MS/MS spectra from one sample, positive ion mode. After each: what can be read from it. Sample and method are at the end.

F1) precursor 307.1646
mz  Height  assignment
124.0756  21
126.0912  47  C7H12NO+
136.0754  29
138.0912  350  C8H12NO+
152.0703  183  C8H10NO2+
164.0703  999  C9H10NO2+
170.0808  61  C8H12NO3+
182.0810  345  C9H12NO3+
289.1552  70
Ion formula C16H23N2O4+; adduct and structure open. (p = 0.99). Eluted at 10.4 min.

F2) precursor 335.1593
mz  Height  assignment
121.1270  35
124.0757  106  C7H10NO+
126.0911  999  C7H12NO+
130.0648  67  C9H8N+
133.0647  69  C9H9O+
144.0806  71  C10H10N+
162.0547  145  C9H8NO2+
164.0698  84  C9H10NO2+
166.0314  51
166.0867  44  C9H12NO2+
170.0605  66  C11H8NO+
192.0656  89  C10H10NO3+
194.0913  41
230.8533  41
253.1374  40
271.0964  138  C16H15O4+ (CH8N2O lost)
289.1527  75
289.8530  41
299.1391  170  C17H19N2O3+ (2 H2O lost)
317.1091  57
317.1483  656  C17H21N2O4+ (H2O lost)
Likely formula C17H22N2O5 ([M+H]+, ion C17H23N2O5+). (p = 0.73). Eluted at 10.5 min.

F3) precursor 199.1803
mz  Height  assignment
74.0963  999  C4H12N+
81.0698  41  C6H9+
83.0854  83  C6H11+
88.9109  35
95.0854  41  C7H11+
97.0646  83  C6H9O+
100.0756  356  C5H10NO+ (C6H13N lost)
125.0026  57
155.0903  202
167.0341  67
181.1224  57
195.1236  43
199.1802  834  precursor
Likely formula C11H22N2O ([M+H]+, ion C11H23N2O+). (p = 0.91). Eluted at 10.5 min.
Ranked candidates for C11H22N2O [M+H]+: 3-cyclohexyl-1,1-diethylurea, CCN(CC)C(=O)NC1CCCCC1 20%; not listed 80%

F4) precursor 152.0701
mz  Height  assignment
65.0175  26
92.0493  31  C6H6N+ (C2H4O2 lost)
96.0803  33  C6H10N+ (C2O2 lost)
107.9603  43
110.0600  442  C6H8NO+ (C2H2O lost)
119.9510  31
124.0758  72  C7H10NO+ (CO lost)
129.0202  54
134.0600  131  C8H8NO+ (H2O lost)
137.0471  37
152.0706  999  precursor
Ion formula C8H10NO2+; adduct and structure open. (p = 1.00). Eluted at 10.5 min.

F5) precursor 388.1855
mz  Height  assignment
70.0651  724  C4H8N+
112.0867  458  C5H10N3+
133.0647  22
191.0698  23
371.1596  15
388.1854  999  precursor
C20H26N3O5+ fits the precursor and fragments; [M+H]+ of C20H25N3O5. Structure not assigned. Eluted at 10.6 min.

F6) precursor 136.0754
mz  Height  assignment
53.0390  27  C4H5+ (C4H5NO lost)
76.9327  25
80.0495  17  C5H6N+ (C3H4O lost)
91.0541  159  C7H7+ (CH3NO lost)
93.0568  24
93.0697  66  C7H9+ (HNCO lost)
94.0650  27  C6H8N+ (C2H2O lost)
108.0806  70  C7H10N+ (CO lost)
117.9598  29
118.0650  24  C8H8N+ (H2O lost)
126.0547  35
136.0755  999  precursor
Ion formula C8H10NO+; adduct and structure open. (p = 1.00). Eluted at 10.6 min.

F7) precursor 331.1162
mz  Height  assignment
73.0822  61
123.0435  77  C7H7O2+
137.0592  88  C8H9O2+
147.0436  285  C9H7O2+
149.0595  307  C9H9O2+
175.1480  101
253.0855  108  C16H13O3+ (C2H6O3 lost)
271.0960  250  C16H15O4+ (C2H4O2 lost)
277.0844  160
277.1945  91
281.0797  228  C17H13O4+ (CH6O2 lost)
285.1218  80
295.0966  351  C18H15O4+ (2 H2O lost)
295.2058  129
313.1062  999  C18H17O5+ (H2O lost)
313.1788  146
313.2151  243
331.1204  325  precursor
Tentative composition C18H19O6+. (p = 0.54). Eluted at 10.6 min.
Ranked candidates for C18H18O6 [M+H]+: Americanol A, OCC=Cc1ccc2c(c1)OC(CO)C(c1ccc(O)c(O)c1)O2 10%; Isoamericanol A, OCC=Cc1ccc2c(c1)OC(c1ccc(O)c(O)c1)C(CO)O2 4%; not listed 86%

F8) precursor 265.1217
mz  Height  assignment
107.0490  999  C7H7O+
119.0487  24
121.0647  250  C8H9O+
122.0708  23
133.0647  326  C9H9O+
145.0648  75  C10H9O+
157.0647  40  C11H9O+
171.0802  165  C12H11O+ (C6H6O lost)
172.0886  21
210.0672  41
219.0625  24
219.0802  55  C16H11O+ (C2H6O lost)
223.0754  81  C15H11O2+ (C3H6 lost)
236.0826  55
237.0905  252  C16H13O2+ (C2H4 lost)
237.1270  29
247.0750  776
247.1130  49
250.0977  47
265.1216  999  precursor
Ion formula C18H17O2+; adduct and structure open. (p = 1.00). Eluted at 10.6 min.
Ranked candidates: 5,6,11,12-tetrahydrochrysene-2,8-diol, Oc1ccc2c(c1)CCC1=C2CCc2cc(O)ccc21 as [M+H]+ 6%; 3'-methyl-2,2'-spirobi[1,3-dihydroindene]-1',5,5'-triol, CC1c2cc(O)ccc2C(O)C12Cc1ccc(O)cc1C2 as [M+H-H2O]+ 4%; not listed 90%

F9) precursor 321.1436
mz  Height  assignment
138.0909  28
150.0547  66  C8H8NO2+
164.0711  32
243.1123  61  C14H15N2O2+ (C2H6O3 lost)
257.1279  74  C15H17N2O2+ (CH2O2 + H2O lost)
258.1115  153  C15H16NO3+ (CH5NO2 lost)
285.1227  999  C16H17N2O3+ (2 H2O lost)
286.1069  21
289.1534  126
303.1333  243  C16H19N2O4+ (H2O lost)
304.1177  81  C16H18NO5+ (NH3 lost)
Likely formula C16H20N2O5 ([M+H]+, ion C16H21N2O5+). (p = 0.75). Eluted at 10.6 min.

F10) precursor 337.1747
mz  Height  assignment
94.0649  40
124.0755  101  C7H10NO+
126.0909  92  C7H12NO+
136.0753  76  C8H10NO+
138.0910  108  C8H12NO+
148.0753  217  C9H10NO+
152.0703  32
164.0703  577  C9H10NO2+
166.0860  679  C9H12NO2+
182.0810  999  C9H12NO3+
194.0809  220  C10H12NO3+
212.0913  48  C10H14NO4+
219.1491  35
231.1498  119  C14H19N2O+
269.1021  49
273.1590  386  C16H21N2O2+ (CH2O2 + H2O lost)
287.1394  55  C16H19N2O3+ (CH6O2 lost)
291.0842  70
291.1700  218  C16H23N2O3+ (CH2O2 lost)
295.1646  49  C15H23N2O4+ (C2H2O lost)
301.1529  77
319.1643  212  C17H23N2O4+ (H2O lost)
Likely formula C17H24N2O5 ([M+H]+, ion C17H25N2O5+). (p = 0.79). Eluted at 10.7 min.

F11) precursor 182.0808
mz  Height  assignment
136.0756  402  C8H10NO+ (CH2O2 lost)
139.9819  38
164.0704  999  C9H10NO2+ (H2O lost)
182.0809  124  precursor
Ion formula C9H12NO3+; adduct and structure open. (p = 1.00). Eluted at 10.7 min.

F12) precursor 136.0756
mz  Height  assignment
84.0239  30
86.0011  35
91.0540  233  C7H7+ (CH3NO lost)
92.0800  32
93.0697  42  C7H9+ (HNCO lost)
95.0485  54  C6H7O+ (C2H3N lost)
108.0441  35  C6H6NO+ (C2H4 lost)
108.0805  59  C7H10N+ (CO lost)
118.0651  41  C8H8N+ (H2O lost)
136.0755  999  precursor
Ion formula C8H10NO+; adduct and structure open. (p = 1.00). Eluted at 10.7 min.

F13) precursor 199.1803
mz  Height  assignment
74.0964  999  C4H12N+
100.0756  291  C5H10NO+ (C6H13N lost)
135.0802  56
151.0549  36
152.9993  31
153.0911  34
158.0030  43
176.0137  40
181.0854  58
199.1803  855  precursor
Likely formula C11H22N2O ([M+H]+, ion C11H23N2O+). Likely class: Organic carbonic acids and derivatives. (p = 0.96). Eluted at 10.7 min.
Ranked candidates for C11H22N2O [M+H]+: 3-cyclohexyl-1,1-diethylurea, CCN(CC)C(=O)NC1CCCCC1 41%; 3-(cyclopentylmethyl)-1,1-diethylurea, CCN(CC)C(=O)NCC1CCCC1 6%; not listed 53%

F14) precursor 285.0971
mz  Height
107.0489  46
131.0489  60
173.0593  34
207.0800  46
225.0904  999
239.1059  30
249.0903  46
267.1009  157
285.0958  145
No confident match or formula. Eluted at 10.8 min.

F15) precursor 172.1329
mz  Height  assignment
58.0653  206  C3H8N+
69.0703  25
70.0651  40
72.0443  61  C3H6NO+
86.0963  145  C5H12N+ (C4H6O2 lost)
89.0706  97
90.0742  57
107.9504  55
108.9349  24
125.9612  47
126.0911  37
126.1276  999  C8H16N+ (CH2O2 lost)
130.9576  46
130.9665  115
131.1716  28
148.9668  34
148.9777  249
172.1329  896  precursor
Likely formula C9H17NO2 ([M+H]+, ion C9H18NO2+). Likely class: Carboxylic acids and derivatives. (p = 0.91). Eluted at 10.8 min.
Ranked candidates for C9H17NO2 [M+H]+: 2-(cyclopropylamino)-4-methylpentanoic acid, CC(C)CC(NC1CC1)C(=O)O 7%; 4-methyl-2-(prop-2-enylamino)pentanoic acid, C=CCNC(CC(C)C)C(=O)O 7%; 3-methyl-2-(prop-2-enylamino)pentanoic acid, C=CCNC(C(=O)O)C(C)CC 6%; 2-(cyclopropylamino)-3-methylpentanoic acid, CCC(C)C(NC1CC1)C(=O)O 5%; not listed 75%

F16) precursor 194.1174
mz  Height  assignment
55.0543  50  C4H7+
69.0698  35  C5H9+
96.0806  18  C6H10N+ (C5H6O2 lost)
97.1009  136  C7H13+ (C4H3NO2 lost)
98.0595  86  C5H8NO+ (C6H8O lost)
107.0491  35  C7H7O+ (C4H9NO lost)
109.0649  25  C7H9O+ (C4H7NO lost)
110.0601  21  C6H8NO+ (C5H8O lost)
121.1006  23  C9H13+ (C2H3NO2 lost)
124.0752  40  C7H10NO+ (C4H6O lost)
124.1121  102  C8H14N+ (C3H2O2 lost)
135.0433  26  C8H7O2+ (C3H9N lost)
138.1276  226  C9H16N+ (C2O2 lost)
148.1109  27  C10H14N+ (CH2O2 lost)
149.0603  24  C9H9O2+ (C2H7N lost)
152.1071  99  C9H14NO+ (C2H2O lost)
162.0552  28
166.1220  347  C10H16NO+ (CO lost)
180.1868  23
183.0725  19
192.0777  35
194.1171  999  precursor
Ion formula C11H16NO2+; adduct and structure open. (p = 0.92). Eluted at 10.9 min.

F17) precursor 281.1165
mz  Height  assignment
107.0489  264  C7H7O+
121.0284  5
133.0646  125  C9H9O+
145.0645  44  C10H9O+
159.0797  9
161.0594  63  C10H9O2+
175.0748  10
187.0750  169  C12H11O2+ (C6H6O lost)
221.0949  6
221.1151  5
235.1098  16
239.1060  51  C16H15O2+ (C2H2O lost)
253.1216  11  C17H17O2+ (CO lost)
263.1060  209  C18H15O2+ (H2O lost)
279.1021  6
281.1162  999  precursor
Ion formula C18H17O3+; adduct and structure open. (p = 1.00). Eluted at 10.9 min.

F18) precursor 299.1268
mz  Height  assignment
107.0491  179  C7H7O+ from *Cc1cccc(O)c1
126.0911  69
127.0943  54
133.0647  151  C9H9O+
145.0650  46  C10H9O+
179.0694  46  C10H11O3+
187.0748  231  C12H11O2+
205.0854  68  C12H13O3+ (C6H6O lost)
213.0730  80
239.1054  55  C16H15O2+ (C2H4O2 lost)
253.0959  80
263.1062  506  C18H15O2+ (2 H2O lost)
281.0894  151
281.1170  999  C18H17O3+ (H2O lost)
C18H18O4, seen as [M+H]+. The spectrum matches Enterolactone, O=C1OCC(Cc2cccc(O)c2)C1Cc1cccc(O)c1 (MSI level 2). Eluted at 10.9 min.

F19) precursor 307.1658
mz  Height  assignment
67.9885  56
97.0649  82  C6H9O+
122.0597  102  C7H8NO+
126.0905  59  C7H12NO+
138.0915  173  C8H12NO+
140.1070  132  C8H14NO+
150.0548  541  C8H8NO2+
152.0706  74  C8H10NO2+
160.0767  50
164.0704  154  C9H10NO2+
230.1184  77
244.1321  124  C15H18NO2+ (CH5NO2 lost)
247.1343  84
253.1562  68
262.1407  66
271.1691  106
272.1273  455  C16H18NO3+ (H2O + NH3 lost)
279.1014  61
289.1086  96
289.1538  999  C16H21N2O3+ (H2O lost)
289.1815  75
290.1376  332  C16H20NO4+ (NH3 lost)
Ion formula C16H23N2O4+; adduct and structure open. (p = 0.98). Eluted at 10.9 min.

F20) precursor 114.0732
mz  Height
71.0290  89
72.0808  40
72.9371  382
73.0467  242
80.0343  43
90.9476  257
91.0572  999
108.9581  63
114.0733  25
No annotation. Eluted at 10.9 min.

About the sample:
Source: Homo sapiens
Material: stool
Extract: lyophilized
Treatment: omnivore diet
Method: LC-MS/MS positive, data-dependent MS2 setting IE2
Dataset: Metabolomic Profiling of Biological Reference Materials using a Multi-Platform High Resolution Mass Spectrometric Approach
